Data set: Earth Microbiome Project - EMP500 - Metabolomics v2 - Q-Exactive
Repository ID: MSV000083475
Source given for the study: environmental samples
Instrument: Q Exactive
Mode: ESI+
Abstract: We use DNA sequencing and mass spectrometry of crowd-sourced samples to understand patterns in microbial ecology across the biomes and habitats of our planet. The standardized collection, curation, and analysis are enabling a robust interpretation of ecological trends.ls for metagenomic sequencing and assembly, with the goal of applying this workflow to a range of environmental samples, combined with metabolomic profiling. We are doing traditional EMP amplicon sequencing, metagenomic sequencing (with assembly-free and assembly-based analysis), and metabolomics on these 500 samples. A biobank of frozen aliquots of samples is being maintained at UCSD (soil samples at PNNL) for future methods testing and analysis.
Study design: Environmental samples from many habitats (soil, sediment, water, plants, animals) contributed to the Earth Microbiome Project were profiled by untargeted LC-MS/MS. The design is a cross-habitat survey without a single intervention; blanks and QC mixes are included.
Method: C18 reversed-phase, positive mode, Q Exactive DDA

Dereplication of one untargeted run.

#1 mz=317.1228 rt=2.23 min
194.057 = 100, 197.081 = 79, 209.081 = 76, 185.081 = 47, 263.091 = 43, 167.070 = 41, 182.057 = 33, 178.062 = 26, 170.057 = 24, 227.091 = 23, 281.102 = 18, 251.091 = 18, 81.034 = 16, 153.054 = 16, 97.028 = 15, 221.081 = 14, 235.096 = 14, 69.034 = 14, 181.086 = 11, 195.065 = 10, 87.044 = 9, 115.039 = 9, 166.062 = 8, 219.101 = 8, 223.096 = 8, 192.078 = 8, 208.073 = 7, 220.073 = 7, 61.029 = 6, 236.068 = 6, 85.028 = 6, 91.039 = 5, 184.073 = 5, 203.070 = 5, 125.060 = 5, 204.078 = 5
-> Ion C14H21O8+, likely [M+H]+ of C14H20O8; structure open.
Peaks: m/z 281.102 C14H17O6+ (2 H2O lost); m/z 263.091 C14H15O5+ (3 H2O lost); m/z 251.091 C13H15O5+ (CH6O3 lost); m/z 235.096 C13H15O4+ (CH6O4 lost); m/z 227.091 C11H15O5+ (C3H6O3 lost); m/z 223.096 C12H15O4+ (C2H6O4 lost); m/z 221.081 C12H13O4+ (C2H8O4 lost); m/z 219.101 C13H15O3+ (CH6O5 lost); m/z 209.081 C11H13O4+; m/z 203.070 C12H11O3+; m/z 197.081 C10H13O4+; m/z 195.065 C10H11O4+; m/z 194.057 C10H10O4+•; m/z 185.081 C9H13O4+; m/z 182.057 C9H10O4+•; m/z 181.086 C10H13O3+; m/z 178.062 C10H10O3+•; m/z 170.057 C8H10O4+•; m/z 167.070 C9H11O3+; m/z 153.054 C8H9O3+; m/z 125.060 C7H9O2+; m/z 115.039 C5H7O3+; m/z 97.028 C5H5O2+; m/z 91.039 C3H7O3+; m/z 87.044 C4H7O2+; m/z 85.028 C4H5O2+; m/z 81.034 C5H5O+; m/z 69.034 C4H5O+; m/z 61.029 C2H5O2+

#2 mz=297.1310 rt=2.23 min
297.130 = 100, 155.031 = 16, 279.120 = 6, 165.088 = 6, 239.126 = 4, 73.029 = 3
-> Ion C13H22NaO6+, likely [M+Na]+ of C13H22O6; structure open.
Peaks: m/z 297.130 C13H22NaO6+ precursor; m/z 279.120 C13H20NaO5+ (H2O lost); m/z 239.126 C11H20NaO4+ (C2H2O2 lost); m/z 165.088 C8H14NaO2+; m/z 155.031 C5H8NaO4+; m/z 73.029 C3H5O2+

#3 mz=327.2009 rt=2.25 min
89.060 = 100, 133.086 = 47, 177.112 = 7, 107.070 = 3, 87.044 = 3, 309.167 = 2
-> Composition C14H31O8+; not identified further. Class: Organooxygen compounds.
Peaks: m/z 177.112 C8H17O4+; m/z 133.086 C6H13O3+; m/z 89.060 C4H9O2+
